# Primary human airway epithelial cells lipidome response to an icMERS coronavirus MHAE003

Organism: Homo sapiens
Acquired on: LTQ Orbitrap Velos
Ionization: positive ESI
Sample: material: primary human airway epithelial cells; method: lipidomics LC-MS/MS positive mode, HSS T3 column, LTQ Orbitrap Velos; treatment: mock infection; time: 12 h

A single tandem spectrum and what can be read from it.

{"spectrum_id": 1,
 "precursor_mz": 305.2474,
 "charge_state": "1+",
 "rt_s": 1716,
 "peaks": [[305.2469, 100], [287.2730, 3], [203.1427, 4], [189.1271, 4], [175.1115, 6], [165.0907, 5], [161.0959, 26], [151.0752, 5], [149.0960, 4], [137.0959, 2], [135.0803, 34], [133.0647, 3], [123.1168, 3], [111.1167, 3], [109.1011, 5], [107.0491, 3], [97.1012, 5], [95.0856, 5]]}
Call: Ion formula C20H33O2+; adduct and structure open. Estimated probability 1.00.
Peak assignments: m/z 305.2469 C20H33O2+ precursor; m/z 203.1427 C14H19O+; m/z 189.1271 C13H17O+; m/z 175.1115 C12H15O+; m/z 165.0907 C10H13O2+; m/z 161.0959 C11H13O+; m/z 151.0752 C9H11O2+; m/z 149.0960 C10H13O+; m/z 137.0959 C9H13O+; m/z 135.0803 C9H11O+; m/z 133.0647 C9H9O+; m/z 123.1168 C9H15+; m/z 111.1167 C8H15+; m/z 109.1011 C8H13+; m/z 107.0491 C7H7O+; m/z 97.1012 C7H13+; m/z 95.0856 C7H11+
